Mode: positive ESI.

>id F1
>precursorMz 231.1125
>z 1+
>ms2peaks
130.0651 ... 30 <C9H8N+ indolylmethyl (quinolinium)>
144.0808 ... 12 <C10H10N+ (loss of C3H5NO2)>
146.0600 ... 45 <C9H8NO+ (loss of C4H7NO)>
154.0650 ... 6 <C11H8N+ (loss of C2H7NO2)>
158.0965 ... 100 <C11H12N+ (loss of C2H3NO2)>
168.0808 ... 19 <C12H10N+ (loss of CH5NO2)>
188.0706 ... 40 <C11H10NO2+ (loss of C2H5N)>
189.1273 ... 7
214.0860 ... 22 <C13H12NO2+ (loss of NH3)>
231.1139 ... 7 <precursor>
-> Level 2: Tetrahydroharman-3-carboxylic acid | C13H14N2O2 | [M+H]+ | CC1NC(C(=O)O)Cc2c1[nH]c1ccccc21 A positional isomer or stereoisomer could give the same spectrum. RT = 2.4 min

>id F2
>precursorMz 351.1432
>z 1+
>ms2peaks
167.0702 ... 22 <C9H11O3+>
196.0879 ... 21 <C14H12O+•>
209.0965 ... 21 <C15H13O+>
239.1066 ... 93 <C16H15O2+>
255.1023 ... 33 <C16H15O3+ (loss of C2H8O4)>
283.0960 ... 100 <C17H15O4+ (loss of CH8O3)>
303.1228 ... 21 <C17H19O5+ (loss of CH4O2)>
315.1222 ... 75 <C18H19O5+ (loss of 2 H2O)>
333.1322 ... 25 <C18H21O6+ (loss of H2O)>
351.1417 ... 27 <precursor>
-> Best formula C18H22O7 as [M+H]+; not identified further. RT = 2.4 min

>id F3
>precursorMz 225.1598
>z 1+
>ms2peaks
95.0492 ... 19 <C6H7O+>
95.0855 ... 6 <C7H11+>
99.0440 ... 7 <C5H7O2+>
109.0649 ... 7 <C7H9O+>
123.0804 ... 16 <C8H11O+>
139.0753 ... 6 <C8H11O2+ (loss of C4H10N2)>
149.0963 ... 9 <C10H13O+ (loss of C2H8N2O)>
179.1557 ... 5
207.1498 ... 67 <C12H19N2O+ (loss of H2O)>
225.1602 ... 100 <precursor>
-> Ion C12H21N2O2+, likely [M+H]+ of C12H20N2O2; structure open. RT = 2.4 min

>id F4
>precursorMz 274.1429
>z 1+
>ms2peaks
84.0809 ... 9 <C5H10N+>
112.0756 ... 20 <C6H10NO+>
130.0653 ... 10 <C9H8N+>
130.0861 ... 15 <C6H12NO2+>
140.0706 ... 17 <C7H10NO2+>
172.0754 ... 13 <C11H10NO+>
202.0860 ... 88 <C12H12NO2+ (loss of C4H8O)>
256.1331 ... 56 <C16H18NO2+ (loss of H2O)>
257.1299 ... 10
274.1426 ... 100 <precursor>
-> Ion C16H20NO3+, likely [M+H]+ of C16H19NO3; structure open. Likely class: Quinolines and derivatives. RT = 2.5 min.
Structure candidates, most likely first: Edulinine, COc1c(CC(O)C(C)(C)O)c(=O)n(C)c2ccccc12 as [M+H-H2O]+ 8%; Orijanone, COc1c(CC(=O)C(C)C)c(=O)n(C)c2ccccc12 as [M+H]+ 7%; COc1c2c(nc3c(C)cccc13)OC(C(C)(C)O)C2 as [M+H]+ (in silico) 4%; COc1c(CC2OC2(C)C)c(=O)n(C)c2ccccc12 as [M+H]+ 4%; not listed 77%

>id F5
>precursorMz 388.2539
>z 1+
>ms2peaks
87.0441 ... 4
89.0597 ... 100 <C4H9O2+ from *CCOCCO>
107.0702 ... 2
133.0859 ... 58 <C6H13O3+ from *CCOCCOCCO>
177.1122 ... 15 <C8H17O4+ from *CCOCCOCCOCCO>
283.1743 ... 3
371.2275 ... 13 <C16H35O9+ (loss of NH3)>
-> Best structure, with high confidence: Octaethylene glycol, OCCOCCOCCOCCOCCOCCOCCOCCO (C16H34O9, [M+NH4]+). RT = 2.5 min.
Structure candidates for C16H34O9 [M+NH4]+, most likely first: Octaethylene glycol, OCCOCCOCCOCCOCCOCCOCCOCCO 90%; not listed 10%

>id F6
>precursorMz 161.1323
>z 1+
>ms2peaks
55.0547 ... 7 <C4H7+>
69.0701 ... 6 <C5H9+ (loss of C7H8)>
91.0542 ... 9 <C7H7+ (loss of C5H10)>
105.0699 ... 49 <C8H9+ (loss of C4H8)>
119.0855 ... 100 <C9H11+ (loss of C3H6)>
120.0889 ... 4
133.0647 ... 10
133.1011 ... 39 <C10H13+ (loss of C2H4)>
143.0855 ... 5
161.1325 ... 92 <precursor>
-> Composition C12H17+; not identified further. RT = 2.4 min

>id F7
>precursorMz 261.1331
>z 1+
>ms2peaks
59.0496 ... 18 <C3H7O+>
81.0336 ... 45 <C5H5O+>
87.0441 ... 18 <C4H7O2+>
95.0855 ... 100 <C7H11+>
97.0284 ... 9 <C5H5O2+>
99.0440 ... 12 <C5H7O2+>
123.0802 ... 12 <C8H11O+>
141.0910 ... 18 <C8H13O2+>
159.1016 ... 62 <C8H15O3+>
261.1326 ... 41 <precursor>
-> Best ion formula, uncertain: C12H21O6+. RT = 2.5 min

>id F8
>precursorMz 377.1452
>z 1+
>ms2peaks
57.0340 ... 7 <C3H5O+>
69.0338 ... 13 <C4H5O+>
71.0493 ... 4 <C4H7O+>
99.0440 ... 8 <C5H7O2+>
172.0868 ... 10 <C10H10N3+>
216.0768 ... 6 <C11H10N3O2+>
243.0875 ... 100 <C12H11N4O2+ from *n1c2nc(=O)nc(O)c-2nc2cc(C)c(C)cc21>
244.0914 ... 6
359.1350 ... 5 <C17H19N4O5+ (loss of H2O)>
377.1452 ... 76 <precursor>
-> Neutral formula C17H20N4O6 ([M+H]+); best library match Riboflavin, SMILES OC(Cn1c2nc(=O)nc(O)c-2nc2cc(C)c(C)cc21)C(O)C(O)CO. RT = 2.5 min

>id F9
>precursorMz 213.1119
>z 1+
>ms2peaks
79.0544 ... 3
97.0283 ... 5 <C5H5O2+>
103.0543 ... 3
107.0491 ... 44 <C7H7O+>
135.0803 ... 16 <C9H11O+ (loss of C2H6O3)>
154.0625 ... 3
163.0753 ... 33 <C10H11O2+ (loss of CH6O2)>
167.0702 ... 100 <C9H11O3+ (loss of C2H6O)>
168.0730 ... 5
195.1020 ... 16 <C11H15O3+ (loss of H2O)>
-> Composition C11H17O4+; not identified further. RT = 2.5 min

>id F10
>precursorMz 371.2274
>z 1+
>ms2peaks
87.0440 ... 4 <C4H7O2+>
89.0597 ... 100 <C4H9O2+ from *CCOCCO>
107.0702 ... 2
121.0647 ... 9 <C8H9O+>
133.0858 ... 46 <C6H13O3+ from *CCOCCOCCO>
177.1121 ... 9 <C8H17O4+ from *CCOCCOCCOCCO>
179.1065 ... 11 <C11H15O2+>
180.1104 ... 2
-> Best structure, with high confidence: Octaethylene glycol, OCCOCCOCCOCCOCCOCCOCCOCCO (C16H34O9, [M+H]+). RT = 2.5 min.
Structure candidates for C16H34O9 [M+H]+, most likely first: Octaethylene glycol, OCCOCCOCCOCCOCCOCCOCCOCCO 91%; not listed 9%

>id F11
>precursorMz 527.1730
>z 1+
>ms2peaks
169.0468 ... 4 <C6H10NaO4+>
185.0418 ... 7 <C6H10NaO5+>
189.0528 ... 4 <C9H10NaO3+>
220.0707 ... 20 <C10H13NaO4+•>
221.0784 ... 9 <C10H14NaO4+>
329.0840 ... 16 <C12H18NaO9+>
383.1313 ... 8 <C16H24NaO9+>
465.1732 ... 15 <C21H30NaO10+ (loss of CH2O3)>
467.1525 ... 8 <C20H28NaO11+ (loss of C2H4O2)>
527.1732 ... 100 <precursor>
-> Ion C22H32NaO13+, likely [M+Na]+ of C22H32O13; structure open. RT = 2.5 min.
Structure candidates for C22H32O13 [M+Na]+, most likely first: COc1cc(CCO)cc(OC)c1OC1OC(COC(=O)CC(C)(O)CC(=O)O)C(O)C(O)C1O (in silico) 10%; COc1cc(CC(O)CO)ccc1OC1OC(COC(=O)CC(C)(O)CC(=O)O)C(O)C(O)C1O (in silico) 4%; not listed 86%

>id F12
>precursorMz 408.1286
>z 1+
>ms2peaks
81.0336 ... 19 <C5H5O+>
99.0440 ... 7 <C5H7O2+>
104.1068 ... 25 <C5H14NO+>
106.0287 ... 74 <C6H4NO+>
109.0282 ... 17 <C6H5O2+>
124.0392 ... 100 <C6H6NO2+>
127.0391 ... 7 <C6H7O3+>
250.0702 ... 30 <C12H12NO5+>
268.0814 ... 19 <C12H14NO6+>
349.1832 ... 17
-> Ion C19H22NO9+, likely [M+H]+ of C19H21NO9; structure open. Likely class: Organooxygen compounds. RT = 2.5 min.
Structure candidates for C19H21NO9 [M+H]+, most likely first: COc1cc(O)ccc1OC1OC(COC(=O)c2cccnc2)C(O)C(O)C1O (in silico) 10%; COc1cc(OC2OC(COC(=O)c3cccnc3)C(O)C(O)C2O)ccc1O (in silico) 4%; not listed 86%

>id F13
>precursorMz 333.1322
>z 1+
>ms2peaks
167.0707 ... 46 <C9H11O3+>
193.0858 ... 29 <C11H13O3+>
205.0855 ... 49 <C12H13O3+>
209.0963 ... 27 <C15H13O+>
233.1283 ... 38
239.1063 ... 81 <C16H15O2+ (loss of C2H6O4)>
255.1016 ... 42 <C16H15O3+ (loss of C2H6O3)>
283.0961 ... 100 <C17H15O4+ (loss of CH6O2)>
315.1221 ... 64 <C18H19O5+ (loss of H2O)>
333.1341 ... 49 <precursor>
-> Ion C18H21O6+, likely [M+H]+ of C18H20O6; structure open. RT = 2.6 min

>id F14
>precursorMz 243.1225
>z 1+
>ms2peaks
81.0700 ... 19 <C6H9+>
95.0855 ... 31 <C7H11+>
105.0698 ... 17 <C8H9+>
123.0804 ... 100 <C8H11O+>
141.0908 ... 17 <C8H13O2+>
151.0754 ... 33 <C9H11O2+ (loss of C3H8O3)>
155.0703 ... 12 <C8H11O3+ (loss of C4H8O2)>
169.0859 ... 10 <C9H13O3+ (loss of C3H6O2)>
187.0965 ... 13 <C9H15O4+ (loss of C3H4O)>
243.1220 ... 16 <precursor>
-> Composition C12H19O5+; not identified further. RT = 2.5 min

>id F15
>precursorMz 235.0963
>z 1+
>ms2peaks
129.0698 ... 15 <C10H9+>
145.0647 ... 43 <C10H9O+ (loss of C3H6O3)>
147.0804 ... 11 <C10H11O+ (loss of C3H4O3)>
157.0647 ... 21 <C11H9O+ (loss of C2H6O3)>
173.0596 ... 64 <C11H9O2+ (loss of C2H6O2)>
175.0754 ... 17 <C11H11O2+ (loss of C2H4O2)>
185.0598 ... 11 <C12H9O2+ (loss of CH6O2)>
190.0626 ... 13 <C11H10O3+•>
217.0854 ... 16 <C13H13O3+ (loss of H2O)>
235.0962 ... 100 <precursor>
-> Composition C13H15O4+; not identified further. RT = 2.5 min

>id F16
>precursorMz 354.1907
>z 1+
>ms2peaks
95.0491 ... 6 <C6H7O+>
121.0648 ... 100 <C8H9O+>
123.0440 ... 7 <C7H7O2+>
138.0912 ... 26 <C8H12NO+>
163.0753 ... 7 <C10H11O2+>
164.0709 ... 8 <C9H10NO2+>
248.1274 ... 8 <C14H18NO3+>
318.1685 ... 6
336.1797 ... 10 <C18H26NO5+ (loss of H2O)>
354.1955 ... 12
-> Ion C18H28NO6+, likely [M+H]+ of C18H27NO6; structure open. RT = 2.3 min

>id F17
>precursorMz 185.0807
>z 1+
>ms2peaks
59.0496 ... 51 <C3H7O+>
69.0338 ... 34 <C4H5O+>
81.0337 ... 78 <C5H5O+>
97.0285 ... 49 <C5H5O2+ (loss of C4H8O2)>
99.0441 ... 100 <C5H7O2+ (loss of C4H6O2)>
109.0285 ... 79 <C6H5O2+ (loss of C3H8O2)>
125.0597 ... 40 <C7H9O2+ (loss of C2H4O2)>
127.0389 ... 77 <C6H7O3+ (loss of C3H6O)>
153.0547 ... 40 <C8H9O3+ (loss of CH4O)>
185.0810 ... 97 <precursor>
-> Composition C9H13O4+; not identified further. RT = 2.4 min

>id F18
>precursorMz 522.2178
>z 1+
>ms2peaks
84.0804 ... 9
85.0286 ... 49 <C4H5O2+>
103.0390 ... 77 <C4H7O3+>
109.0282 ... 9 <C6H5O2+>
127.0387 ... 100 <C6H7O3+>
145.0495 ... 40 <C6H9O4+>
163.0597 ... 26 <C6H11O5+>
181.0860 ... 38 <C10H13O3+>
199.0961 ... 27 <C10H15O4+>
265.1070 ... 9 <C14H17O5+>
-> Composition C22H36NO13+; not identified further. RT = 2.5 min

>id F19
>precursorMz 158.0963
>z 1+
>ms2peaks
91.0542 ... 4 <C7H7+ (loss of C4H5N)>
97.0076 ... 3
103.0542 ... 3 <C8H7+ (loss of C3H5N)>
117.0697 ... 3 <C9H9+ (loss of C2H3N)>
125.0025 ... 4
130.0656 ... 3 <C9H8N+ (loss of C2H4)>
131.0493 ... 5
131.0854 ... 10 <C10H11+ (loss of HCN)>
143.0729 ... 32 <C10H9N+•>
158.0964 ... 100 <precursor>
-> Composition C11H12N+; not identified further. Possibly formed in the source. RT = 2.4 min

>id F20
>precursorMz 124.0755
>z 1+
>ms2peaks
55.0547 ... 6 <C4H7+ (loss of C3H3NO)>
67.0546 ... 13 <C5H7+ (loss of C2H3NO)>
68.0498 ... 11 <C4H6N+ (loss of C3H4O)>
79.0544 ... 34 <C6H7+ (loss of CH3NO)>
81.0574 ... 27
81.0700 ... 23 <C6H9+ (loss of HNCO)>
95.0855 ... 13
96.0807 ... 56 <C6H10N+ (loss of CO)>
106.0651 ... 12 <C7H8N+ (loss of H2O)>
124.0757 ... 100 <precursor>
-> Composition C7H10NO+; not identified further. RT = 2.5 min

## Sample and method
Sample origin: Homo sapiens
MS platform: Q Exactive
This injection: material: stool; time: visit 2; method: C18 reverse phase, positive mode, Q Exactive; treatment: sleep restriction/sleep loss; extract: ethanol-water (9:1)
Project: ONR Primary - Stool
